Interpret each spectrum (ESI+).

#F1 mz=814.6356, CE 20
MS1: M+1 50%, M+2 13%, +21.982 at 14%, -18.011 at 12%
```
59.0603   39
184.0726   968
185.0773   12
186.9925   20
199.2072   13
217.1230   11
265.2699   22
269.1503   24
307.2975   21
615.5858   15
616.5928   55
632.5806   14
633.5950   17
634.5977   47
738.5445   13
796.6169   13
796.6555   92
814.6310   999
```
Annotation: phosphatidylcholine; PC 38:2; C46H88NO8P; [M+H]+. Only the total of carbons and double bonds is known. Retention time: 11.7 min.
Fragment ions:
- 184.0726 C5H15NO4P+
- 814.6310 precursor

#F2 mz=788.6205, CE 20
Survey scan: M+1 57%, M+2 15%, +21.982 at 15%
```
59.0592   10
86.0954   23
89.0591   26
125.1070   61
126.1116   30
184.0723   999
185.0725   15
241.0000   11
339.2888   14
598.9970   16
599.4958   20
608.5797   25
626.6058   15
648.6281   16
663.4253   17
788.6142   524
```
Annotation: phosphatidylcholine; PC 36:1; C44H86NO8P; [M+H]+. Only the total of carbons and double bonds is known. Retention time: 11.8 min.
Fragment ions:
- 184.0723 C5H15NO4P+
- 788.6142 precursor

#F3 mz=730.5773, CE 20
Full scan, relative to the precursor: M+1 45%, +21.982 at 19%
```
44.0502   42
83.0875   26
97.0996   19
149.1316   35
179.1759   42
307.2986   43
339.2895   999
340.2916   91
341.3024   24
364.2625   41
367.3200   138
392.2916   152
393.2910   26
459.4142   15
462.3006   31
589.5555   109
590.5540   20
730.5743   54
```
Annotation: Ion formula C41H81NO7P+; adduct and structure open. Class: Glycerophospholipids. Confidence 1.00. Retention time: 11.9 min.
Fragment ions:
- 44.0502 C2H6N+
- 307.2986 C21H39O+
- 339.2895 C21H39O3+
- 364.2625 C25H34NO+
- 367.3200 C23H43O3+
- 392.2916 C20H43NO4P+
- 589.5555 C39H73O3+
- 730.5743 precursor

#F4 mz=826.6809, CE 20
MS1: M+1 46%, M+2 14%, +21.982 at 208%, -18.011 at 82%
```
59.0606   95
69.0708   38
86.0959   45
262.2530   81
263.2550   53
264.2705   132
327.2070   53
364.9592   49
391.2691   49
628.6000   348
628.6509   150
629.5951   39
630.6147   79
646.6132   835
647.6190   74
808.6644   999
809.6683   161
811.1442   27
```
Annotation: C48H92NO9+; most likely C48H91NO9 as [M+H]+. No structure assigned. Confidence 0.94. Retention time: 11.9 min.
Fragment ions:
- 86.0959 C5H12N+
- 262.2530 C18H32N+
- 391.2691 C20H39O7+
- 646.6132 C42H80NO3+
- 808.6644 C48H90NO8+ (loss of H2O)

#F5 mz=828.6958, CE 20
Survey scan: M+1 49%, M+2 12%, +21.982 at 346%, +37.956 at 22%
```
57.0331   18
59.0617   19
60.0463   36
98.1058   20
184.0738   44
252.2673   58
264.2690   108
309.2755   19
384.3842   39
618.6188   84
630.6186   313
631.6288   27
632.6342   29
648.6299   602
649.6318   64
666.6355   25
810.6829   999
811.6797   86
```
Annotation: C48H94NO9+; most likely C48H93NO9 as [M+H]+. No structure assigned. Class: Sphingolipids. Confidence 0.98. Retention time: 12.1 min.
Fragment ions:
- 264.2690 C18H34N+
- 618.6188 C41H80NO2+
- 630.6186 C42H80NO2+
- 648.6299 C42H82NO3+
- 810.6829 C48H92NO8+ (loss of H2O)

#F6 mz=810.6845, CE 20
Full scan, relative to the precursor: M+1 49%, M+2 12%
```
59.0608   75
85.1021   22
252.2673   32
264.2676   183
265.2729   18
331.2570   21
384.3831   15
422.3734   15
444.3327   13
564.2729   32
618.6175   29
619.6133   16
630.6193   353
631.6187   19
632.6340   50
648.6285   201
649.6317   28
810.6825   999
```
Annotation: Head-group and chain ions give hexosylceramide: HexCer 18:1;O2/24:1, C48H91NO8, [M+H]+. Possibly an in-source product of F5. Retention time: 12.1 min.
Fragment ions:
- 85.1021 C6H13+
- 264.2676 C18H34N+
- 384.3831 C24H50NO2+
- 618.6175 C41H80NO2+
- 630.6193 C42H80NO2+
- 631.6187 C46H79+
- 632.6340 C42H82NO2+
- 648.6285 C42H82NO3+
- 810.6825 precursor

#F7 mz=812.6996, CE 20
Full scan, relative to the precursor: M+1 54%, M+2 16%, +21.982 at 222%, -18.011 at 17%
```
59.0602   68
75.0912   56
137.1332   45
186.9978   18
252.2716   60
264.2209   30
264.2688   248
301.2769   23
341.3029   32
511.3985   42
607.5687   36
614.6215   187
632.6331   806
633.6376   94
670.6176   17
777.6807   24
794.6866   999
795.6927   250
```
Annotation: C48H94NO8+; most likely C48H93NO8 as [M+H]+. No structure assigned. Class: Sphingolipids. Confidence 0.96. Retention time: 12.2 min.
Fragment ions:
- 137.1332 C10H17+
- 264.2688 C18H34N+
- 511.3985 C30H55O6+
- 614.6215 C42H80NO+
- 632.6331 C42H82NO2+
- 794.6866 C48H92NO7+ (loss of H2O)

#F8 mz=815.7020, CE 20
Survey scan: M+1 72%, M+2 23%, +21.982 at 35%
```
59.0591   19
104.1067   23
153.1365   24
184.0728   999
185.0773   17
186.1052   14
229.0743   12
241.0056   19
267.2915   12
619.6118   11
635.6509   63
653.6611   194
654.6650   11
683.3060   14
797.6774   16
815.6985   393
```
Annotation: [M+H]+ of SM 42:1;O2, C47H95N2O6P (rule-based lipid annotation). Retention time: 12.3 min.
Fragment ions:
- 184.0728 C5H15NO4P+
- 635.6509 C46H83+
- 653.6611 C46H85O+
- 815.6985 precursor

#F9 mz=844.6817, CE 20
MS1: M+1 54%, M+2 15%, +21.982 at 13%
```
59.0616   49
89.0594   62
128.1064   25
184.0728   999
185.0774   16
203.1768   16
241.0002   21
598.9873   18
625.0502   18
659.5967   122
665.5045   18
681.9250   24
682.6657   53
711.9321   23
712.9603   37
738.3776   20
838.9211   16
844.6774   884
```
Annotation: Fragments are those of a phosphatidylcholine. Mass fits PC 40:1, C48H94NO8P, as [M+H]+. Only the total of carbons and double bonds is known. Retention time: 12.3 min.
Fragment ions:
- 184.0728 C5H15NO4P+
- 659.5967 C43H79O4+
- 844.6774 precursor

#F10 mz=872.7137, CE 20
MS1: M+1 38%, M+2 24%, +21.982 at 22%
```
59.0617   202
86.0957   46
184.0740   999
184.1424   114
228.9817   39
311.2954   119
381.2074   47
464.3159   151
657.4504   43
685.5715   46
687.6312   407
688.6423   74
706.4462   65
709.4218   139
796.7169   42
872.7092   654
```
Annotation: [M+H]+ of PC 42:1, C50H98NO8P (rule-based lipid annotation). Sum composition; the individual chains are not resolved. Retention time: 12.7 min.
Fragment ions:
- 86.0957 C5H12N+
- 184.0740 C5H15NO4P+
- 311.2954 C20H39O2+
- 687.6312 C48H81NO+•
- 872.7092 precursor

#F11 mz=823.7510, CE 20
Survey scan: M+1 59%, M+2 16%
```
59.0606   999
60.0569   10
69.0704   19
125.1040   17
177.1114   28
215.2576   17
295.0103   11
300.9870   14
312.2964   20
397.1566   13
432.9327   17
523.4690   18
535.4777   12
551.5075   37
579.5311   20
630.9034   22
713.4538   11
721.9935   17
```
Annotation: Ion formula C50H99N2O6+; adduct and structure open. This ion alone may not settle the call. Confidence 0.91. Retention time: 13.8 min.
Fragment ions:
- 59.0606 C2H7N2+

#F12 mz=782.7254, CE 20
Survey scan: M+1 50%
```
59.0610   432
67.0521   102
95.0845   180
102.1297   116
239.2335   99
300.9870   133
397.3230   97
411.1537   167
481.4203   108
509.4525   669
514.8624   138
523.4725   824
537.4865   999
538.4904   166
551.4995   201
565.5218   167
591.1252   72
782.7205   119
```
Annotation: The ion is best explained as C48H96NO6+. Retention time: 13.9 min.
Fragment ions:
- 95.0845 C7H11+
- 523.4725 C33H63O4+
- 537.4865 C34H65O4+
- 782.7205 precursor

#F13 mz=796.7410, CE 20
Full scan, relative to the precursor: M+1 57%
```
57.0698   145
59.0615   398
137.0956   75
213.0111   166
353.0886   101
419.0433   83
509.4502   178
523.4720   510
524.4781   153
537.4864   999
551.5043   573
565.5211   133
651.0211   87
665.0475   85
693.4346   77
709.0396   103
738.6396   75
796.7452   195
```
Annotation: Level 3: TG 46:0 | C49H94O6 | [M+NH4]+. Only the total of carbons and double bonds is known. Retention time: 14.0 min.
Fragment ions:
- 57.0698 C4H9+
- 137.0956 C9H13O+
- 523.4720 C33H63O4+
- 537.4864 C34H65O4+
- 551.5043 C35H67O4+
- 796.7452 precursor

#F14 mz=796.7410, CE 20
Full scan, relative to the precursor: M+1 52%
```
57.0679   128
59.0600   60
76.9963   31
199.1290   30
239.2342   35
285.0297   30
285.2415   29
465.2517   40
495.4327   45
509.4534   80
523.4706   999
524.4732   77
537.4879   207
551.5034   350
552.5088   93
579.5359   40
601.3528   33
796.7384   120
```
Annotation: Lipid: TG 46:0 (C49H94O6, [M+NH4]+). Only the total of carbons and double bonds is known. Retention time: 14.0 min.
Fragment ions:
- 523.4706 C33H63O4+
- 537.4879 C34H65O4+
- 551.5034 C35H67O4+
- 796.7384 precursor

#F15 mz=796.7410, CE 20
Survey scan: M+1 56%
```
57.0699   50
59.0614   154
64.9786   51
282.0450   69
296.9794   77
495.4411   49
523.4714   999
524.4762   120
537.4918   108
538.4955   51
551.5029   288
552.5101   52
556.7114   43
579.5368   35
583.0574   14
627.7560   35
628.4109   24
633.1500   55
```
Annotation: Lipid: TG 46:0 (C49H94O6, [M+NH4]+). Retention time: 14.2 min.
Fragment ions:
- 57.0699 C4H9+
- 495.4411 C31H59O4+
- 523.4714 C33H63O4+
- 551.5029 C35H67O4+

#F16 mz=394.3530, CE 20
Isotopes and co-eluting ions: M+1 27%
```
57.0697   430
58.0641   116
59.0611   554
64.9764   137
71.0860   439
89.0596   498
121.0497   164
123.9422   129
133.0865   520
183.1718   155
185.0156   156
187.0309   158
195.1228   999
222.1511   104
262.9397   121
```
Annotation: C21H48NO5+; most likely C21H44O5 as [M+NH4]+. No structure assigned. Class: Organooxygen compounds. Confidence 0.91. Retention time: 14.6 min.
Fragment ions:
- 57.0697 C4H9+
- 71.0860 C5H11+
- 121.0497 C4H9O4+
- 195.1228 C8H19O5+
Possible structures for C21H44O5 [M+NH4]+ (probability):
- 2-[2-[2-(2-tridecoxyethoxy)ethoxy]ethoxy]ethanol, CCCCCCCCCCCCCOCCOCCOCCOCCO (0.15)
- CCCCCCCCCCCC(C)OCCOCCOCCOCCO (in silico) (0.03)
- other (0.82)

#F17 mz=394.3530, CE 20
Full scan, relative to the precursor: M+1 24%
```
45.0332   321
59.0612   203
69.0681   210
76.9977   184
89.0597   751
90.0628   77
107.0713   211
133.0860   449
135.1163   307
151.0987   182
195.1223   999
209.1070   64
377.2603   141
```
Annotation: C21H48NO5+; most likely C21H44O5 as [M+NH4]+. No structure assigned. Class: Organooxygen compounds. Confidence 0.90. Retention time: 15.4 min.
Fragment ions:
- 45.0332 C2H5O+
- 135.1163 C10H15+
- 195.1223 C8H19O5+
Possible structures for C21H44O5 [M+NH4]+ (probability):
- 2-[2-[2-(2-tridecoxyethoxy)ethoxy]ethoxy]ethanol, CCCCCCCCCCCCCOCCOCCOCCOCCO (0.16)
- CCCCCCCCCCCC(C)OCCOCCOCCOCCO (in silico) (0.03)
- other (0.81)

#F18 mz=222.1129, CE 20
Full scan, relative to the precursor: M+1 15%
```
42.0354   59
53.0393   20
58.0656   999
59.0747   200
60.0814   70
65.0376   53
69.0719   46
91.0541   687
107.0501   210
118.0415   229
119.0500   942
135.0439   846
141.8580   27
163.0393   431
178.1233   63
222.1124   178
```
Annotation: Ion formula C12H16NO3+; adduct and structure open. Confidence 1.00. Retention time: 18.0 min.
Fragment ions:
- 58.0656 C3H8N+
- 60.0814 C3H10N+
- 65.0376 C5H5+
- 91.0541 C7H7+
- 118.0415 C8H6O+•
- 119.0500 C8H7O+
- 135.0439 C8H7O2+ (loss of C4H9NO)
- 163.0393 C9H7O3+ (loss of C3H9N)
- 178.1233 C11H16NO+ (loss of CO2)
- 222.1124 precursor

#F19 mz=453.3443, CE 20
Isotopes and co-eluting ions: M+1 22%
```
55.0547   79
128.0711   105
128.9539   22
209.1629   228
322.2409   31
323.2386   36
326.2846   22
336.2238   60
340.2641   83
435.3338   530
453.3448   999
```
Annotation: Ion formula C24H45N4O4+; adduct and structure open. Confidence 0.99. Retention time: 18.1 min.
Fragment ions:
- 55.0547 C4H7+
- 128.0711 C6H10NO2+
- 326.2846 C23H36N+
- 340.2641 C23H34NO+
- 435.3338 C24H43N4O3+ (loss of H2O)
- 453.3448 precursor

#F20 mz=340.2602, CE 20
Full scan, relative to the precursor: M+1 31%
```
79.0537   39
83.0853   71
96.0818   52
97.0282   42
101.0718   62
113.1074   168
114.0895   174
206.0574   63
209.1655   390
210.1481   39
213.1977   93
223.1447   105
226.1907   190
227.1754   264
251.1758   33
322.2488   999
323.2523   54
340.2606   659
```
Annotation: Ion formula C18H34N3O3+; adduct and structure open. Confidence 1.00. Retention time: 18.2 min.
Fragment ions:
- 83.0853 C6H11+
- 97.0282 C5H5O2+
- 101.0718 C4H9N2O+
- 113.1074 C6H13N2+
- 209.1655 C12H21N2O+
- 223.1447 C12H19N2O2+
- 226.1907 C12H24N3O+
- 227.1754 C12H23N2O2+
- 322.2488 C18H32N3O2+ (loss of H2O)
- 340.2606 precursor

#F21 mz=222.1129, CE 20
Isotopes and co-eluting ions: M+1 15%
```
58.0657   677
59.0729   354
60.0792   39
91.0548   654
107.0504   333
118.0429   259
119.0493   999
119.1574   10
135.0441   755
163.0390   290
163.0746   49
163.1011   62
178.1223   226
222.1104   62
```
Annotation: Ion formula C12H16NO3+; adduct and structure open. Confidence 1.00. Retention time: 18.2 min.
Fragment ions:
- 58.0657 C3H8N+
- 91.0548 C7H7+
- 119.0493 C8H7O+
- 135.0441 C8H7O2+ (loss of C4H9NO)
- 163.0390 C9H7O3+ (loss of C3H9N)
- 163.0746 C10H11O2+ (loss of C2H5NO)
- 178.1223 C11H16NO+ (loss of CO2)
- 222.1104 precursor

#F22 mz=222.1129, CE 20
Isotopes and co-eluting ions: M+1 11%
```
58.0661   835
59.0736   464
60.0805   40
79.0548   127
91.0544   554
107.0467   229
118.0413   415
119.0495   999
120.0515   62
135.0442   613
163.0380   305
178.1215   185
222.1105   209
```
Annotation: Ion formula C12H16NO3+; adduct and structure open. Confidence 1.00. Retention time: 18.2 min.
Fragment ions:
- 58.0661 C3H8N+
- 60.0805 C3H10N+
- 79.0548 C6H7+
- 91.0544 C7H7+
- 118.0413 C8H6O+•
- 119.0495 C8H7O+
- 135.0442 C8H7O2+ (loss of C4H9NO)
- 163.0380 C9H7O3+ (loss of C3H9N)
- 178.1215 C11H16NO+ (loss of CO2)
- 222.1105 precursor

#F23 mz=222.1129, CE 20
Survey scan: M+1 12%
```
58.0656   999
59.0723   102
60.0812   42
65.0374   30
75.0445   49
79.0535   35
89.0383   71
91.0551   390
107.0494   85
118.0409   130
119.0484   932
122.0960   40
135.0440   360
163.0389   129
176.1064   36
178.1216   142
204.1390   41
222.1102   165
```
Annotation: Ion formula C12H16NO3+; adduct and structure open. Confidence 1.00. Retention time: 18.3 min.
Fragment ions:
- 58.0656 C3H8N+
- 60.0812 C3H10N+
- 75.0445 C3H7O2+
- 89.0383 C7H5+
- 91.0551 C7H7+
- 107.0494 C7H7O+
- 118.0409 C8H6O+•
- 119.0484 C8H7O+
- 122.0960 C8H12N+
- 135.0440 C8H7O2+ (loss of C4H9NO)
- 163.0389 C9H7O3+ (loss of C3H9N)
- 178.1216 C11H16NO+ (loss of CO2)
- 222.1102 precursor

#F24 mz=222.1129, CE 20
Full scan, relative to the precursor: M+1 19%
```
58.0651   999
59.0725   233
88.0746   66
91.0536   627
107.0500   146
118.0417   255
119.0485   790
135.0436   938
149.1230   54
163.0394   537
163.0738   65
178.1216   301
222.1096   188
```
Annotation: Ion formula C12H16NO3+; adduct and structure open. Confidence 1.00. Retention time: 18.4 min.
Fragment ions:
- 58.0651 C3H8N+
- 91.0536 C7H7+
- 107.0500 C7H7O+
- 118.0417 C8H6O+•
- 119.0485 C8H7O+
- 135.0436 C8H7O2+ (loss of C4H9NO)
- 163.0394 C9H7O3+ (loss of C3H9N)
- 178.1216 C11H16NO+ (loss of CO2)
- 222.1096 precursor

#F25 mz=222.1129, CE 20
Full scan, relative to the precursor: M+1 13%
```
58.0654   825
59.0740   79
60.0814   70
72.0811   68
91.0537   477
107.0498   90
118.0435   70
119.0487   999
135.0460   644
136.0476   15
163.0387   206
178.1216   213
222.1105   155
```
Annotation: Ion formula C12H16NO3+; adduct and structure open. Confidence 1.00. Retention time: 18.4 min.
Fragment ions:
- 58.0654 C3H8N+
- 60.0814 C3H10N+
- 72.0811 C4H10N+
- 91.0537 C7H7+
- 107.0498 C7H7O+
- 119.0487 C8H7O+
- 163.0387 C9H7O3+ (loss of C3H9N)
- 178.1216 C11H16NO+ (loss of CO2)
- 222.1105 precursor

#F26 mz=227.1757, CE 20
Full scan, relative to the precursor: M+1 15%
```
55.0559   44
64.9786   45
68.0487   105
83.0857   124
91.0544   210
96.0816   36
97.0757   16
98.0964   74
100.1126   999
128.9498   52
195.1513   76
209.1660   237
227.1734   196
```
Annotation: Ion formula C12H23N2O2+; adduct and structure open. Confidence 0.98. Retention time: 18.5 min.
Fragment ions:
- 68.0487 C4H6N+
- 83.0857 C6H11+
- 91.0544 C7H7+
- 98.0964 C6H12N+
- 100.1126 C6H14N+
- 227.1734 precursor
Possible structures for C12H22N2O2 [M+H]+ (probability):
- 1,8-diazacyclotetradecane-2,7-dione, O=C1CCCCC(=O)NCCCCCCN1 (0.23)
- other (0.77)

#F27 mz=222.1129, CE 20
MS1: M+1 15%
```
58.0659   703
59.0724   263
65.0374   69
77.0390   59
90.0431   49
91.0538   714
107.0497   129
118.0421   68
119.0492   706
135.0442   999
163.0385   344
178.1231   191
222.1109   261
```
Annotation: Ion formula C12H16NO3+; adduct and structure open. Confidence 1.00. Retention time: 18.5 min.
Fragment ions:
- 58.0659 C3H8N+
- 77.0390 C6H5+
- 91.0538 C7H7+
- 107.0497 C7H7O+
- 119.0492 C8H7O+
- 135.0442 C8H7O2+ (loss of C4H9NO)
- 163.0385 C9H7O3+ (loss of C3H9N)
- 178.1231 C11H16NO+ (loss of CO2)
- 222.1109 precursor

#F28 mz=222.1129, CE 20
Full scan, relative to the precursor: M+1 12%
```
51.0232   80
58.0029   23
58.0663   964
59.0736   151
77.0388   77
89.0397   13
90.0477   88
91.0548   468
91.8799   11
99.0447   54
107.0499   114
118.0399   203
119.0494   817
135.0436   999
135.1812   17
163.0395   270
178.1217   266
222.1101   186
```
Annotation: Ion formula C12H16NO3+; adduct and structure open. Confidence 1.00. Retention time: 18.6 min.
Fragment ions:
- 51.0232 C4H3+
- 77.0388 C6H5+
- 91.0548 C7H7+
- 99.0447 C5H7O2+
- 107.0499 C7H7O+
- 119.0494 C8H7O+
- 135.0436 C8H7O2+ (loss of C4H9NO)
- 163.0395 C9H7O3+ (loss of C3H9N)
- 178.1217 C11H16NO+ (loss of CO2)
- 222.1101 precursor

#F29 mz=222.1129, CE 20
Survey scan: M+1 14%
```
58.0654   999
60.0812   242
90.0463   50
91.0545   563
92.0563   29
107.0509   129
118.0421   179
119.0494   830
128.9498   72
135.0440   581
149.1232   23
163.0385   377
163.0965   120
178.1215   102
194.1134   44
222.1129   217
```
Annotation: Ion formula C12H16NO3+; adduct and structure open. Confidence 1.00. Retention time: 18.6 min.
Fragment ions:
- 58.0654 C3H8N+
- 60.0812 C3H10N+
- 91.0545 C7H7+
- 118.0421 C8H6O+•
- 119.0494 C8H7O+
- 135.0440 C8H7O2+ (loss of C4H9NO)
- 163.0385 C9H7O3+ (loss of C3H9N)
- 222.1129 precursor

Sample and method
Organism listed for the study: Mesocricetus auratus
Acquired on: Agilent 6545 QTOF
Sample: material: Brain; chromatography: Reversed phase; Agilent InfinityLab Poroshell 120 EC-C18 (100 x 3mm,2.7um)
Study: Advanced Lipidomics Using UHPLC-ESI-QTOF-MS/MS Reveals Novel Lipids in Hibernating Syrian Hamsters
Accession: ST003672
